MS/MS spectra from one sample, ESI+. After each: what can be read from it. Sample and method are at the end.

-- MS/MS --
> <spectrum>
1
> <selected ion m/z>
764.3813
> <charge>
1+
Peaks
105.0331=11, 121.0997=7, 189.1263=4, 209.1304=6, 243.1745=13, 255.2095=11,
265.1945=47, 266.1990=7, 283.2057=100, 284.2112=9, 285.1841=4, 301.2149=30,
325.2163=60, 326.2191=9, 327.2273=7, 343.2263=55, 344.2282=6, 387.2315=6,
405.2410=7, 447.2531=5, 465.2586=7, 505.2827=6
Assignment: C39H58NO14+; most likely C39H54O14 as [M+NH4]+. No structure assigned. Class: Prenol lipids. Confidence 0.98. Observed at 195 s.
Peak formulas, by exact mass: 105.0331 = C7H5O+; 189.1263 = C13H17O+; 243.1745 = C17H23O+; 255.2095 = C19H27+; 265.1945 = C20H25+; 283.2057 = C20H27O+; 285.1841 = C19H25O2+; 301.2149 = C20H29O2+; 325.2163 = C22H29O2+; 343.2263 = C22H31O3+; 387.2315 = C27H31O2+; 405.2410 = C27H33O3+; 447.2531 = C29H35O4+; 505.2827 = C21H45O13+

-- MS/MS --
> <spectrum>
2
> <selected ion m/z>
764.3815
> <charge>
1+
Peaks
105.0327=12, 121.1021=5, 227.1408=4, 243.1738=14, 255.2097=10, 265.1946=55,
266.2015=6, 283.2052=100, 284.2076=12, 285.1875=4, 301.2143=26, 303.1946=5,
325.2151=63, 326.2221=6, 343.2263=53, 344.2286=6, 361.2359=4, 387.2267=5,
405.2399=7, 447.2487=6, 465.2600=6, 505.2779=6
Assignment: C39H58NO14+; most likely C39H54O14 as [M+NH4]+. No structure assigned. Confidence 0.98. Observed at 196 s.
Peak formulas, by exact mass: 105.0327 = C7H5O+; 243.1738 = C17H23O+; 255.2097 = C19H27+; 265.1946 = C20H25+; 283.2052 = C20H27O+; 301.2143 = C20H29O2+; 303.1946 = C19H27O3+; 325.2151 = C22H29O2+; 343.2263 = C22H31O3+; 361.2359 = C22H33O4+; 405.2399 = C27H33O3+; 465.2600 = C29H37O5+; 505.2779 = C28H41O8+

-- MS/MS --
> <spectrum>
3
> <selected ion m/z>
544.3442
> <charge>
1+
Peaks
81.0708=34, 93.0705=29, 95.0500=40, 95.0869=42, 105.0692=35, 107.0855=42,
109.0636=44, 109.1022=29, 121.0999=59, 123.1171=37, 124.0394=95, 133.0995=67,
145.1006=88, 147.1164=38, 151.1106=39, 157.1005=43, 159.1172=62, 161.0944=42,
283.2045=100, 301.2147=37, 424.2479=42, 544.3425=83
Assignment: The ion is C28H50NO9+. Confidence 0.91. Observed at 197 s.
Peak formulas, by exact mass: 93.0705 = C7H9+; 105.0692 = C8H9+; 107.0855 = C8H11+; 109.0636 = C7H9O+; 123.1171 = C9H15+; 124.0394 = C6H6NO2+; 151.1106 = C10H15O+; 157.1005 = C12H13+; 283.2045 = C20H27O+; 544.3425 = C28H50NO9+ (precursor)

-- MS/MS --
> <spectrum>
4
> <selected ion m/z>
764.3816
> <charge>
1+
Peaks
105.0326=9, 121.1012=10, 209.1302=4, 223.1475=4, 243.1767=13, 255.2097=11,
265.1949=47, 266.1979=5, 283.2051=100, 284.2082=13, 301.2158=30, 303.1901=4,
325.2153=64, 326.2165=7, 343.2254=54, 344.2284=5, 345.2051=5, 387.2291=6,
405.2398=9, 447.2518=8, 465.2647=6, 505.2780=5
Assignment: C39H58NO14+; most likely C39H54O14 as [M+NH4]+. No structure assigned. Confidence 0.98. Observed at 197 s.
Peak formulas, by exact mass: 105.0326 = C7H5O+; 223.1475 = C17H19+; 255.2097 = C19H27+; 265.1949 = C20H25+; 283.2051 = C20H27O+; 301.2158 = C20H29O2+; 325.2153 = C22H29O2+; 343.2254 = C22H31O3+; 345.2051 = C21H29O4+; 387.2291 = C27H31O2+; 405.2398 = C27H33O3+; 447.2518 = C29H35O4+; 465.2647 = C29H37O5+; 505.2780 = C28H41O8+

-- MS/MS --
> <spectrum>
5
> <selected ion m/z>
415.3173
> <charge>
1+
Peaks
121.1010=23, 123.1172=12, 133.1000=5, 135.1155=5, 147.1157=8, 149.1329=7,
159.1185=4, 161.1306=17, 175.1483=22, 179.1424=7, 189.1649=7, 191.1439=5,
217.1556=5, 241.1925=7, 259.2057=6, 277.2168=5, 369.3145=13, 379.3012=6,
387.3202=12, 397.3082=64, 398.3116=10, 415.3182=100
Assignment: The ion is C27H43O3+. Confidence 1.00. Observed at 198 s.
Peak formulas, by exact mass: 123.1172 = C9H15+; 149.1329 = C11H17+; 175.1483 = C13H19+; 179.1424 = C12H19O+; 259.2057 = C18H27O+; 277.2168 = C18H29O2+; 369.3145 = C26H41O+ (CH2O2 lost); 397.3082 = C27H41O2+ (H2O lost); 415.3182 = C27H43O3+ (precursor)

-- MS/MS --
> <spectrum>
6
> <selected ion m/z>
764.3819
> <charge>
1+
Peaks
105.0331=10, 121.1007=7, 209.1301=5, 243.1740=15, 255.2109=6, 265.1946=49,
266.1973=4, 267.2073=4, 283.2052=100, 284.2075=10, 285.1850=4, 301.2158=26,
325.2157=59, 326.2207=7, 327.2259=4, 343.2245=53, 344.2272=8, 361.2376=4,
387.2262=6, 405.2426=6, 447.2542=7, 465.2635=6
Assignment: C39H58NO14+; most likely C39H54O14 as [M+NH4]+. No structure assigned. Confidence 0.98. Observed at 198 s.
Peak formulas, by exact mass: 105.0331 = C7H5O+; 243.1740 = C17H23O+; 255.2109 = C19H27+; 265.1946 = C20H25+; 283.2052 = C20H27O+; 285.1850 = C19H25O2+; 301.2158 = C20H29O2+; 325.2157 = C22H29O2+; 343.2245 = C22H31O3+; 361.2376 = C22H33O4+; 405.2426 = C27H33O3+; 447.2542 = C29H35O4+; 465.2635 = C29H37O5+

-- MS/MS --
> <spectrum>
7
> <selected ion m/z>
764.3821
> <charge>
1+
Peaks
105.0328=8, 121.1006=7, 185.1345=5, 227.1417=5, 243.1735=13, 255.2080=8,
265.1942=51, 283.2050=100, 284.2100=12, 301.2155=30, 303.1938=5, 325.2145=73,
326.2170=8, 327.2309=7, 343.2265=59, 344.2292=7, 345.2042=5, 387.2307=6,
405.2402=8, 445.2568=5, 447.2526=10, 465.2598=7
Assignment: C39H58NO14+; most likely C39H54O14 as [M+NH4]+. No structure assigned. Class: Prenol lipids. Confidence 0.98. Observed at 199 s.
Peak formulas, by exact mass: 105.0328 = C7H5O+; 227.1417 = C16H19O+; 243.1735 = C17H23O+; 265.1942 = C20H25+; 283.2050 = C20H27O+; 301.2155 = C20H29O2+; 303.1938 = C19H27O3+; 325.2145 = C22H29O2+; 327.2309 = C22H31O2+; 343.2265 = C22H31O3+; 345.2042 = C21H29O4+; 387.2307 = C27H31O2+; 405.2402 = C27H33O3+; 445.2568 = C26H37O6+; 447.2526 = C29H35O4+; 465.2598 = C29H37O5+

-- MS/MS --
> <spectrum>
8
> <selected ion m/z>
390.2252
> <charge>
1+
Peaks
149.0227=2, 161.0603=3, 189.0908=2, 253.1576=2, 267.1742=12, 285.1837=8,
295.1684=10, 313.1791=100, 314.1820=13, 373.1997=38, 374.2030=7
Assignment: C22H32NO5+; most likely C22H28O5 as [M+NH4]+. No structure assigned. Confidence 0.98. Observed at 200 s.
Peak formulas, by exact mass: 267.1742 = C19H23O+; 285.1837 = C19H25O2+; 295.1684 = C20H23O2+ (C2H9NO3 lost); 313.1791 = C20H25O3+ (C2H7NO2 lost); 373.1997 = C22H29O5+ (NH3 lost)

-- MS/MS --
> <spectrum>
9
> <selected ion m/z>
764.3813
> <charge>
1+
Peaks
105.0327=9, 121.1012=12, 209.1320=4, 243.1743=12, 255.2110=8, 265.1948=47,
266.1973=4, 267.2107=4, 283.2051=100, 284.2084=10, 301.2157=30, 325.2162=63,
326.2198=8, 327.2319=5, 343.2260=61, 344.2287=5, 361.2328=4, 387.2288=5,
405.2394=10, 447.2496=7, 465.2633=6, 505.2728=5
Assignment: C39H58NO14+; most likely C39H54O14 as [M+NH4]+. No structure assigned. Class: Prenol lipids. Confidence 0.98. Observed at 201 s.
Peak formulas, by exact mass: 105.0327 = C7H5O+; 209.1320 = C16H17+; 243.1743 = C17H23O+; 255.2110 = C19H27+; 265.1948 = C20H25+; 267.2107 = C20H27+; 283.2051 = C20H27O+; 301.2157 = C20H29O2+; 325.2162 = C22H29O2+; 327.2319 = C22H31O2+; 343.2260 = C22H31O3+; 387.2288 = C27H31O2+; 405.2394 = C27H33O3+; 447.2496 = C29H35O4+; 465.2633 = C29H37O5+

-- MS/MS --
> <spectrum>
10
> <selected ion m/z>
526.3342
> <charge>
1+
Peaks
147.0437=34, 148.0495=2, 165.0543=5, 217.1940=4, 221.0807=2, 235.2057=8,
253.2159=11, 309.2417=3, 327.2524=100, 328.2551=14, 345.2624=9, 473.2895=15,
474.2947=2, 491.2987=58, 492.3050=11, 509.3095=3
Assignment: C28H48NO8+; most likely C28H44O8 as [M+NH4]+. No structure assigned. Class: Fatty Acyls. Confidence 0.99. Observed at 201 s.
Peak formulas, by exact mass: 147.0437 = C9H7O2+; 165.0543 = C9H9O3+; 235.2057 = C16H27O+; 253.2159 = C16H29O2+; 327.2524 = C19H35O4+; 345.2624 = C19H37O5+; 473.2895 = C28H41O6+ (2 H2O + NH3 lost); 491.2987 = C28H43O7+ (H2O + NH3 lost)

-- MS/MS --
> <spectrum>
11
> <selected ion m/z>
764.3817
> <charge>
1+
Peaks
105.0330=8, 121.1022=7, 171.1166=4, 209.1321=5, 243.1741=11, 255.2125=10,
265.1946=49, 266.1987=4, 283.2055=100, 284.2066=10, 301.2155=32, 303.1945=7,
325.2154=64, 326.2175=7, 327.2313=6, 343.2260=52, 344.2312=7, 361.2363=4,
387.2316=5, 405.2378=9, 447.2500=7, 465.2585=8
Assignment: C39H58NO14+; most likely C39H54O14 as [M+NH4]+. No structure assigned. Confidence 0.98. Observed at 201 s.
Peak formulas, by exact mass: 105.0330 = C7H5O+; 171.1166 = C13H15+; 209.1321 = C16H17+; 243.1741 = C17H23O+; 265.1946 = C20H25+; 283.2055 = C20H27O+; 301.2155 = C20H29O2+; 303.1945 = C19H27O3+; 325.2154 = C22H29O2+; 327.2313 = C22H31O2+; 343.2260 = C22H31O3+; 361.2363 = C22H33O4+; 387.2316 = C27H31O2+; 447.2500 = C29H35O4+

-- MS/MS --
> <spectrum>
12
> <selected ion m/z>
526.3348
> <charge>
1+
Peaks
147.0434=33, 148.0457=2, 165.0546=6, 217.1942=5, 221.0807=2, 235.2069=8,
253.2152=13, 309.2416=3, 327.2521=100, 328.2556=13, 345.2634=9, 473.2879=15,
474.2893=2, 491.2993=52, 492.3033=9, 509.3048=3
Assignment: C28H48NO8+; most likely C28H44O8 as [M+NH4]+. No structure assigned. Confidence 0.99. Observed at 204 s.
Peak formulas, by exact mass: 147.0434 = C9H7O2+; 165.0546 = C9H9O3+; 217.1942 = C16H25+; 253.2152 = C16H29O2+; 327.2521 = C19H35O4+; 345.2634 = C19H37O5+; 473.2879 = C28H41O6+ (2 H2O + NH3 lost); 491.2993 = C28H43O7+ (H2O + NH3 lost)

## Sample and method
Source given for the study: eudicotyledons
Acquired on: Maxis II q-TOF
Study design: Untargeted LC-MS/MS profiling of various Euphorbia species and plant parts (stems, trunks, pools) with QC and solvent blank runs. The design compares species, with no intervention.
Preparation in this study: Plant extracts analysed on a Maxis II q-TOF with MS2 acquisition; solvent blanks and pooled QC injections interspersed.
Project: Various plant parts
